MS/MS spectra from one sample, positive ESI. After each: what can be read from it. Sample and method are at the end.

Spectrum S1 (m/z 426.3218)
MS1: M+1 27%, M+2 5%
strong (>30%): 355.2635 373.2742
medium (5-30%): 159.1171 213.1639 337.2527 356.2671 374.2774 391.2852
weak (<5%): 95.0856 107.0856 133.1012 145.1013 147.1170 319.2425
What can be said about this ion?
Level 2: cholic acid | C24H40O5 | [M+NH4]+ | CC12CCC(O)CC1CC(O)C1C2CC(O)C2(C)C(C(C)CCC(=O)O)CCC12. Retention time: 665 s. Collision energy 30.
Peak assignments: 373.2742 = C24H37O3+ (loss of 2 H2O + NH3); 355.2635 = C24H35O2+ (loss of H9NO3); 337.2527 = C24H33O+ (loss of H11NO4); 213.1639 = C16H21+; 159.1171 = C12H15+; 147.1170 = C11H15+; 145.1013 = C11H13+; 133.1012 = C10H13+; 107.0856 = C8H11+; 95.0856 = C7H11+

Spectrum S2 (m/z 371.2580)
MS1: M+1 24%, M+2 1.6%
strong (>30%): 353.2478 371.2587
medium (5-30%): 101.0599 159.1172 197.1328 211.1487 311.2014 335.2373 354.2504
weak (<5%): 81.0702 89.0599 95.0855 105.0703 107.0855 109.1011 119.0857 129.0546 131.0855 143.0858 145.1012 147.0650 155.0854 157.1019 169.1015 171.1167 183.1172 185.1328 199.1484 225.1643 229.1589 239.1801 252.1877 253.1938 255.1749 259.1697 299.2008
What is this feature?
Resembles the [M+H-2H2O]+ spectrum of Cygnocholic acid (CC(CCC(=O)O)C1CC(O)C2C3C(O)CC4CC(O)CCC4(C)C3CCC12C, m/z 373.2737); the precursor differs by -H2. That gives C24H35O3+. The scaffold is a hypothesis. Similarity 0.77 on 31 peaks. Retention time: 632 s. Collision energy 30.
Peak assignments: 371.2587 = C24H35O3+ precursor; 353.2478 = C24H33O2+ (loss of H2O); 335.2373 = C24H31O+ (loss of 2 H2O); 311.2014 = C21H27O2+ (loss of C3H8O); 299.2008 = C20H27O2+ (loss of C4H8O); 259.1697 = C17H23O2+; 239.1801 = C18H23+; 225.1643 = C17H21+; 211.1487 = C16H19+; 199.1484 = C15H19+; 197.1328 = C15H17+; 185.1328 = C14H17+; 183.1172 = C14H15+; 171.1167 = C13H15+; 169.1015 = C13H13+; 159.1172 = C12H15+; 157.1019 = C12H13+; 155.0854 = C12H11+; 145.1012 = C11H13+; 143.0858 = C11H11+; 131.0855 = C10H11+; 119.0857 = C9H11+; 109.1011 = C8H13+; 107.0855 = C8H11+; 105.0703 = C8H9+; 95.0855 = C7H11+

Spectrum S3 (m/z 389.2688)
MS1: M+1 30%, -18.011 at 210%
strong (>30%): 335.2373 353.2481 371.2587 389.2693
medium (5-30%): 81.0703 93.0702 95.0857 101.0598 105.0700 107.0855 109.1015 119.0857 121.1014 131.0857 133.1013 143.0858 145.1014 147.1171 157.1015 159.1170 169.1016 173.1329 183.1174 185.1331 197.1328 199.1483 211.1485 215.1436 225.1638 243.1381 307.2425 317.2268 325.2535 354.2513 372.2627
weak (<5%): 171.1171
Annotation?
Ion formula C24H37O4+; adduct and structure open. Confidence 1.00. Retention time: 634 s. Collision energy 30.
Peak assignments: 389.2693 = C24H37O4+ precursor; 371.2587 = C24H35O3+ (loss of H2O); 353.2481 = C24H33O2+ (loss of 2 H2O); 335.2373 = C24H31O+ (loss of 3 H2O); 325.2535 = C23H33O+ (loss of CH2O2 + H2O); 317.2268 = C24H29+ (loss of H8O4); 307.2425 = C23H31+ (loss of CH6O4); 243.1381 = C16H19O2+; 225.1638 = C17H21+; 215.1436 = C15H19O+; 211.1485 = C16H19+; 199.1483 = C15H19+; 197.1328 = C15H17+; 185.1331 = C14H17+; 183.1174 = C14H15+; 173.1329 = C13H17+; 171.1171 = C13H15+; 169.1016 = C13H13+; 159.1170 = C12H15+; 157.1015 = C12H13+; 147.1171 = C11H15+; 145.1014 = C11H13+; 143.0858 = C11H11+; 133.1013 = C10H13+; 131.0857 = C10H11+; 121.1014 = C9H13+; 119.0857 = C9H11+; 109.1015 = C8H13+; 107.0855 = C8H11+; 105.0700 = C8H9+; 101.0598 = C5H9O2+; 95.0857 = C7H11+; 93.0702 = C7H9+; 81.0703 = C6H9+

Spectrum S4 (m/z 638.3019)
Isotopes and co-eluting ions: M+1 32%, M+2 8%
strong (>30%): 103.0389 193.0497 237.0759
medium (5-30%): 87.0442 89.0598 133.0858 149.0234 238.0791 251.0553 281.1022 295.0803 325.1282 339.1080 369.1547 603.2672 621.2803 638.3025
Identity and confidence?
Ion C28H48NO15+, likely [M+NH4]+ of C28H44O15; structure open. Class: Benzene and substituted derivatives. Confidence 0.95. Retention time: 574 s. Collision energy 30.
Peak assignments: 638.3025 = C28H48NO15+ precursor; 603.2672 = C28H43O14+ (loss of H2O + NH3); 369.1547 = C18H25O8+; 339.1080 = C16H19O8+; 325.1282 = C16H21O7+; 295.0803 = C14H15O7+; 281.1022 = C14H17O6+; 251.0553 = C12H11O6+; 237.0759 = C12H13O5+; 193.0497 = C10H9O4+; 149.0234 = C8H5O3+; 133.0858 = C6H13O3+; 103.0389 = C4H7O3+; 89.0598 = C4H9O2+; 87.0442 = C4H7O2+

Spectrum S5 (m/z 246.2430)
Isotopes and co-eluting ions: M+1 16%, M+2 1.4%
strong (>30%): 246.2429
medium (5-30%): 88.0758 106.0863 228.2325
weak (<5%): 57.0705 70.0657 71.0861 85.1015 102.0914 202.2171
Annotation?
Ion formula C14H32NO2+; adduct and structure open. Confidence 1.00. Retention time: 656 s. Collision energy 30.
Peak assignments: 246.2429 = C14H32NO2+ precursor; 228.2325 = C14H30NO+ (loss of H2O); 202.2171 = C12H28NO+ (loss of C2H4O); 85.1015 = C6H13+; 71.0861 = C5H11+; 57.0705 = C4H9+

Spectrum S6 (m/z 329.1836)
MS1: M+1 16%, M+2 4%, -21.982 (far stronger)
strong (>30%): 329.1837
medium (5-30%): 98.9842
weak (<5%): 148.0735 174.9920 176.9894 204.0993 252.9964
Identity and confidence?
Unknown. Retention time: 633 s. Collision energy 30.

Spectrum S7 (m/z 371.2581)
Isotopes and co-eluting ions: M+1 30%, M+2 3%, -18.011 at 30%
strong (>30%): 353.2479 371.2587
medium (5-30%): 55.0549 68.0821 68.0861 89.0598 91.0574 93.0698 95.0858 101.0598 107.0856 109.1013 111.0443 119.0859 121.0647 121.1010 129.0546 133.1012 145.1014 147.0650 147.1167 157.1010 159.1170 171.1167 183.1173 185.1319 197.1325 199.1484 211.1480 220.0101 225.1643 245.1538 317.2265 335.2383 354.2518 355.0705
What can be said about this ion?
Ion formula C24H35O3+; adduct and structure open. Confidence 0.99. Retention time: 595 s. Collision energy 30.
Peak assignments: 371.2587 = C24H35O3+ precursor; 353.2479 = C24H33O2+ (loss of H2O); 335.2383 = C24H31O+ (loss of 2 H2O); 317.2265 = C24H29+ (loss of 3 H2O); 245.1538 = C16H21O2+; 225.1643 = C17H21+; 211.1480 = C16H19+; 199.1484 = C15H19+; 197.1325 = C15H17+; 185.1319 = C14H17+; 183.1173 = C14H15+; 171.1167 = C13H15+; 159.1170 = C12H15+; 157.1010 = C12H13+; 147.1167 = C11H15+; 145.1014 = C11H13+; 133.1012 = C10H13+; 129.0546 = C6H9O3+; 121.1010 = C9H13+; 121.0647 = C8H9O+; 119.0859 = C9H11+; 111.0443 = C6H7O2+; 109.1013 = C8H13+; 107.0856 = C8H11+; 101.0598 = C5H9O2+; 95.0858 = C7H11+; 93.0698 = C7H9+; 55.0549 = C4H7+

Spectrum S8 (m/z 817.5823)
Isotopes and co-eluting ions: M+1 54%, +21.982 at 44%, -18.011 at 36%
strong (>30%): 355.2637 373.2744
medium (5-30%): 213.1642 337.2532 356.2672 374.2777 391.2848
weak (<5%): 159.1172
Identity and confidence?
Ion formula C48H81O10+; adduct and structure open. Confidence 1.00. Retention time: 666 s. Collision energy 30.
Possible structures for C24H40O5 [2M+H]+ (probability): Muricholic acid, CC(CCC(=O)O)C1CCC2C3C(O)C(O)C4CC(O)CCC4(C)C3CCC12C 30%; none of these 70%
Peak assignments: 391.2848 = C24H39O4+; 373.2744 = C24H37O3+; 355.2637 = C24H35O2+; 337.2532 = C24H33O+; 213.1642 = C16H21+; 159.1172 = C12H15+

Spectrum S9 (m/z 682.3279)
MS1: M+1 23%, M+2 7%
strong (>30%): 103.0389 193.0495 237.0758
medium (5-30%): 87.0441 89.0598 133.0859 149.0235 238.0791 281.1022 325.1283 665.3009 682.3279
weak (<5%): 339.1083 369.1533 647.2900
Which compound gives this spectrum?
Ion C30H52NO16+, likely [M+NH4]+ of C30H48O16; structure open. Confidence 0.97. Retention time: 582 s. Collision energy 30.
Peak assignments: 682.3279 = C30H52NO16+ precursor; 665.3009 = C30H49O16+ (loss of NH3); 647.2900 = C30H47O15+ (loss of H2O + NH3); 369.1533 = C18H25O8+; 339.1083 = C16H19O8+; 325.1283 = C16H21O7+; 281.1022 = C14H17O6+; 237.0758 = C12H13O5+; 193.0495 = C10H9O4+; 149.0235 = C8H5O3+; 133.0859 = C6H13O3+; 103.0389 = C4H7O3+; 89.0598 = C4H9O2+; 87.0441 = C4H7O2+

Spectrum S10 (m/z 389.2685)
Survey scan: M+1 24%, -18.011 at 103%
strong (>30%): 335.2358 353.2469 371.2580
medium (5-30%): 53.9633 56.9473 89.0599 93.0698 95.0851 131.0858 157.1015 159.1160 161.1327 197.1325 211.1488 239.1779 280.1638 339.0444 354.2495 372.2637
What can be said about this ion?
Ion formula C24H37O4+; adduct and structure open. Confidence 1.00. Retention time: 596 s. Collision energy 30.
Possible structures (probability): 9(11),(5beta)-Cholenic acid-3alpha-ol-12-one, CC(CCC(=O)O)C1CCC2C3CCC4CC(O)CCC4(C)C3=CC(=O)C12C as [M+H]+ 6%; 3beta,7alpha,12alpha-Trihydroxychol-5-en-24-oic Acid, CC(CCC(=O)O)C1CCC2C3C(O)C=C4CC(O)CCC4(C)C3CC(O)C12C as [M+H-H2O]+ 5%; none of these 89%
Peak assignments: 371.2580 = C24H35O3+ (loss of H2O); 353.2469 = C24H33O2+ (loss of 2 H2O); 335.2358 = C24H31O+ (loss of 3 H2O); 211.1488 = C16H19+; 197.1325 = C15H17+; 161.1327 = C12H17+; 159.1160 = C12H15+; 157.1015 = C12H13+; 131.0858 = C10H11+; 95.0851 = C7H11+; 93.0698 = C7H9+

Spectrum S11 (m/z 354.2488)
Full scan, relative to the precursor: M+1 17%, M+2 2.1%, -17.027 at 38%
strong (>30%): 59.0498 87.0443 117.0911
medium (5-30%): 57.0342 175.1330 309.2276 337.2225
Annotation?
Ion C16H36NO7+, likely [M+NH4]+ of C16H32O7; structure open. Confidence 0.98. Retention time: 656 s. Collision energy 30.
Possible structures for C16H32O7 [M+NH4]+ (probability): CC(O)COC(C)COC(C)COC(C)COC(C)COC=O (in silico) 11%; CC(COC(C)COC(C)COC(C)COC(C)CO)OC=O (in silico) 5%; none of these 84%
Peak assignments: 337.2225 = C16H33O7+ (loss of NH3); 309.2276 = C15H33O6+ (loss of CH3NO); 175.1330 = C9H19O3+; 117.0911 = C6H13O2+; 87.0443 = C4H7O2+; 59.0498 = C3H7O+; 57.0342 = C3H5O+

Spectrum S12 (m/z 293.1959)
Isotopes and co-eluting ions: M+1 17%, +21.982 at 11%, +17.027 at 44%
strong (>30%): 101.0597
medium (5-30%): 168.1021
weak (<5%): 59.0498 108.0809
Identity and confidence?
Ion C14H29O6+, likely [M+H]+ of C14H28O6; structure open. Confidence 0.97. Retention time: 596 s. Collision energy 30.
Peak assignments: 101.0597 = C5H9O2+; 59.0498 = C3H7O+

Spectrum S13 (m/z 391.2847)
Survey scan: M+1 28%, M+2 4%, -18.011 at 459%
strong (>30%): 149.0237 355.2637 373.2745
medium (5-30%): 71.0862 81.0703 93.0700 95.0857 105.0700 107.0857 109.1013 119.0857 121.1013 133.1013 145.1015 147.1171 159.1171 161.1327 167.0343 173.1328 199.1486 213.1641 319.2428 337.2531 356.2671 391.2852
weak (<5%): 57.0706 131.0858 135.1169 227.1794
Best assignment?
Ion formula C24H39O4+; adduct and structure open. Class: Steroids and steroid derivatives. Confidence 1.00. Retention time: 666 s. Collision energy 30.
Peak assignments: 391.2852 = C24H39O4+ precursor; 373.2745 = C24H37O3+ (loss of H2O); 355.2637 = C24H35O2+ (loss of 2 H2O); 337.2531 = C24H33O+ (loss of 3 H2O); 319.2428 = C24H31+ (loss of H8O4); 227.1794 = C17H23+; 213.1641 = C16H21+; 199.1486 = C15H19+; 173.1328 = C13H17+; 167.0343 = C8H7O4+; 161.1327 = C12H17+; 159.1171 = C12H15+; 149.0237 = C8H5O3+; 147.1171 = C11H15+; 145.1015 = C11H13+; 135.1169 = C10H15+; 133.1013 = C10H13+; 131.0858 = C10H11+; 121.1013 = C9H13+; 119.0857 = C9H11+; 109.1013 = C8H13+; 107.0857 = C8H11+; 105.0700 = C8H9+; 95.0857 = C7H11+; 93.0700 = C7H9+; 81.0703 = C6H9+; 71.0862 = C5H11+; 57.0706 = C4H9+

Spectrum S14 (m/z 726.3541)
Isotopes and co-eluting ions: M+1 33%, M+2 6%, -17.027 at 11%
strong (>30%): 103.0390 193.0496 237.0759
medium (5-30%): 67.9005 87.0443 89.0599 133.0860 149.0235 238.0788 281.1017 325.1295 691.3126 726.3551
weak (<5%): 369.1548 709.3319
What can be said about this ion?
Ion C32H56NO17+, likely [M+NH4]+ of C32H52O17; structure open. Confidence 0.92. Retention time: 589 s. Collision energy 30.
Peak assignments: 726.3551 = C32H56NO17+ precursor; 369.1548 = C18H25O8+; 325.1295 = C16H21O7+; 281.1017 = C14H17O6+; 237.0759 = C12H13O5+; 193.0496 = C10H9O4+; 149.0235 = C8H5O3+; 133.0860 = C6H13O3+; 103.0390 = C4H7O3+; 89.0599 = C4H9O2+; 87.0443 = C4H7O2+

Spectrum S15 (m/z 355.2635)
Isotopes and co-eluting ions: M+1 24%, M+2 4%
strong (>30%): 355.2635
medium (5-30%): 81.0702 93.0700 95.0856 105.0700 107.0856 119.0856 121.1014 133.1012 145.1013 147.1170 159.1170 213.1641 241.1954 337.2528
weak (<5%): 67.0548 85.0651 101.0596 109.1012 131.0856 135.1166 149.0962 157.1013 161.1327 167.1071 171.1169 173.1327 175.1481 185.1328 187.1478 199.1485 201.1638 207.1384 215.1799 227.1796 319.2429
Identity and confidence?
Ion formula C24H35O2+; adduct and structure open. Confidence 1.00. Retention time: 608 s. Collision energy 30.
Peak assignments: 355.2635 = C24H35O2+ precursor; 337.2528 = C24H33O+ (loss of H2O); 319.2429 = C24H31+ (loss of 2 H2O); 241.1954 = C18H25+; 227.1796 = C17H23+; 215.1799 = C16H23+; 213.1641 = C16H21+; 207.1384 = C13H19O2+; 201.1638 = C15H21+; 199.1485 = C15H19+; 187.1478 = C14H19+; 185.1328 = C14H17+; 175.1481 = C13H19+; 173.1327 = C13H17+; 171.1169 = C13H15+; 167.1071 = C10H15O2+; 161.1327 = C12H17+; 159.1170 = C12H15+; 157.1013 = C12H13+; 149.0962 = C10H13O+; 147.1170 = C11H15+; 145.1013 = C11H13+; 135.1166 = C10H15+; 133.1012 = C10H13+; 131.0856 = C10H11+; 121.1014 = C9H13+; 119.0856 = C9H11+; 109.1012 = C8H13+; 107.0856 = C8H11+; 105.0700 = C8H9+; 101.0596 = C5H9O2+; 95.0856 = C7H11+; 93.0700 = C7H9+; 85.0651 = C5H9O+; 81.0702 = C6H9+; 67.0548 = C5H7+

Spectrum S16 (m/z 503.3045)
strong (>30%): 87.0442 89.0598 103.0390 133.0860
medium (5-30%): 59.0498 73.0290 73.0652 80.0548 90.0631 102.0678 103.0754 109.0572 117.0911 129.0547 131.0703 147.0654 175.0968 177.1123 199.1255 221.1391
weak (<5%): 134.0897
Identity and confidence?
[M+H]+ of C22H46O12: undecaethylene glycol, OCCOCCOCCOCCOCCOCCOCCOCCOCCOCCOCCO, or an isomer much like it. Class: Organooxygen compounds. Confidence 0.90. Retention time: 588 s. Collision energy 30.
Possible structures for C22H46O12 [M+H]+ (probability): undecaethylene glycol, OCCOCCOCCOCCOCCOCCOCCOCCOCCOCCOCCO 46%; none of these 54%
Peak assignments: 221.1391 = C10H21O5+; 177.1123 = C8H17O4+; 175.0968 = C8H15O4+; 147.0654 = C6H11O4+; 133.0860 = C6H13O3+; 131.0703 = C6H11O3+; 129.0547 = C6H9O3+; 117.0911 = C6H13O2+; 103.0754 = C5H11O2+; 103.0390 = C4H7O3+; 89.0598 = C4H9O2+; 87.0442 = C4H7O2+; 73.0652 = C4H9O+; 73.0290 = C3H5O2+; 59.0498 = C3H7O+

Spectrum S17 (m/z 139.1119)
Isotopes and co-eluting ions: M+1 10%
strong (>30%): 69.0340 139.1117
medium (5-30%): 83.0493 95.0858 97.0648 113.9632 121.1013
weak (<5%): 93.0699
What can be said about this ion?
C9H14O, seen as [M+H]+. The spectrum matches Isophorone, CC1=CC(=O)CC(C)(C)C1 (MSI level 2). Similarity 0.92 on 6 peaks. Retention time: 636 s. Collision energy 30.
Peak assignments: 139.1117 = C9H15O+ precursor; 121.1013 = C9H13+ (loss of H2O); 97.0648 = C6H9O+ (loss of C3H6); 95.0858 = C7H11+ (loss of C2H4O); 93.0699 = C7H9+ (loss of C2H6O); 83.0493 = C5H7O+ (loss of C4H8); 69.0340 = C4H5O+ (loss of C5H10)

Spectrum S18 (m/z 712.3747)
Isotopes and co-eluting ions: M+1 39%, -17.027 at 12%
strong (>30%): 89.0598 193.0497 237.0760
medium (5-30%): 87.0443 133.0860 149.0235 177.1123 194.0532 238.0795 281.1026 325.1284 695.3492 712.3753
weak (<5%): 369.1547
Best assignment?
Ion C32H58NO16+, likely [M+NH4]+ of C32H54O16; structure open. Class: Benzene and substituted derivatives. Confidence 0.97. Retention time: 578 s. Collision energy 30.
Possible structures for C32H54O16 [M+NH4]+ (probability): O=C(OCCOCCOCCOCCOCCOCCO)c1ccccc1C(=O)OCCOCCOCCOCCOCCOCCO (in silico) 9%; O=C(OCCOCCOCCOCCOCCOCCO)c1ccc(C(=O)OCCOCCOCCOCCOCCOCCO)cc1 (in silico) 3%; none of these 88%
Peak assignments: 712.3753 = C32H58NO16+ precursor; 695.3492 = C32H55O16+ (loss of NH3); 369.1547 = C18H25O8+; 325.1284 = C16H21O7+; 281.1026 = C14H17O6+; 237.0760 = C12H13O5+; 193.0497 = C10H9O4+; 177.1123 = C8H17O4+; 149.0235 = C8H5O3+; 133.0860 = C6H13O3+; 89.0598 = C4H9O2+; 87.0443 = C4H7O2+

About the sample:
Acquired on: Thermo Scientific Q Exactive Plus
Repository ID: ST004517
